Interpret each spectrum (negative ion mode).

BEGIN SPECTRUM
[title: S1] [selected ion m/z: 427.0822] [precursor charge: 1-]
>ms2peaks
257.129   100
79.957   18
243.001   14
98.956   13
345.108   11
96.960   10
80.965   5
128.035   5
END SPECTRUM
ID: No confident match or formula. Eluted at 3.3 min. Collision energy 30.

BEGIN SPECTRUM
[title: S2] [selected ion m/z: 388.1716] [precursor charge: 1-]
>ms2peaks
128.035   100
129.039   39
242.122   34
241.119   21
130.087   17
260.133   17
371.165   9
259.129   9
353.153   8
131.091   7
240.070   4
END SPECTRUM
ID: Peaks explained: 241.119 C11H17N2O4-, 128.035 C5H6NO3-. Ion C16H26N3O8-, likely [M-H]- of C16H27N3O8; structure open. Estimated probability 0.99. Eluted at 3.3 min. Collision energy 30.

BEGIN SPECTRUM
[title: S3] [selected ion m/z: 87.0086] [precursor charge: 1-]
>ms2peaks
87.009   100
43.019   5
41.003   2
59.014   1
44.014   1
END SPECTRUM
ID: Composition C3H3O3-; not identified further. May be an in-source fragment. Estimated probability 1.00. Eluted at 3.3 min. Collision energy 30.

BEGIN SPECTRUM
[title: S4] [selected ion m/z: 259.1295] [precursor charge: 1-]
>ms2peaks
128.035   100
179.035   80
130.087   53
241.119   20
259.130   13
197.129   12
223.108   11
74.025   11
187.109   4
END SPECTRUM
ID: Composition C11H19N2O5-; not identified further. Class: Carboxylic acids and derivatives. Estimated probability 1.00. Eluted at 3.3 min. Collision energy 30.

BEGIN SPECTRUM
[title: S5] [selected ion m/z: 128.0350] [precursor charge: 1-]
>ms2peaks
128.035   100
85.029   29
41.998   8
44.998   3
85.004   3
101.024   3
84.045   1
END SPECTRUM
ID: Composition C5H6NO3-; not identified further. May be an in-source fragment. Estimated probability 1.00. Eluted at 3.3 min. Collision energy 30.

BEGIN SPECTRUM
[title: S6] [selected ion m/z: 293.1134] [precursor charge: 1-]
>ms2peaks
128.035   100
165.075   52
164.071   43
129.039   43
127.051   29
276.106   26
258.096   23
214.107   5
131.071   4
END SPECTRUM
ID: Fragments: 164.071 C9H10NO2-, 128.035 C5H6NO3-, 127.051 C5H7N2O2-. Glutamylphenylalanine, NC(CCC(=O)NC(Cc1ccccc1)C(=O)O)C(=O)O or a close isomer (C14H18N2O5, [M-H]-). Estimated probability 0.97. Eluted at 3.3 min. Collision energy 30.
Structure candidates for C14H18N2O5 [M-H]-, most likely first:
- Glutamylphenylalanine, NC(CCC(=O)NC(Cc1ccccc1)C(=O)O)C(=O)O 33%
- something else 67%

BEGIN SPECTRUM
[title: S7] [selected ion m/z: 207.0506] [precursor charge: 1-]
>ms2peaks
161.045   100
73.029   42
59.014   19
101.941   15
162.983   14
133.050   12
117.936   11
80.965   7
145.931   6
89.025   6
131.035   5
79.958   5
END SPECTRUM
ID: Composition C7H11O7-; not identified further. Estimated probability 1.00. Eluted at 3.3 min. Collision energy 30.

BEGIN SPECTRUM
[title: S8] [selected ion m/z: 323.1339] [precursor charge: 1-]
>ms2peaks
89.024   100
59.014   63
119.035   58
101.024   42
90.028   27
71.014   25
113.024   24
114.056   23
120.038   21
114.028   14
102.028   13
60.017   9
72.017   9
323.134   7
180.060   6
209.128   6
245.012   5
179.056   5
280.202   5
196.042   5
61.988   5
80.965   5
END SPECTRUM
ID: Composition C13H23O9-; not identified further. Estimated probability 0.94. Eluted at 3.3 min. Collision energy 30.

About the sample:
Organism: Mus musculus
Acquired on: Thermo Orbitrap Exploris 120
Preparation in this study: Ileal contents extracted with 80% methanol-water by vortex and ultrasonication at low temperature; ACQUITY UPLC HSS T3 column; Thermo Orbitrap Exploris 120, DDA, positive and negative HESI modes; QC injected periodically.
Sample: dose: 24 mg/kg; time: 8 weeks; extract: 80% methanol-water; strain: C57BL/6J; treatment: sodium fluoride (gavage); material: ileal contents
Title: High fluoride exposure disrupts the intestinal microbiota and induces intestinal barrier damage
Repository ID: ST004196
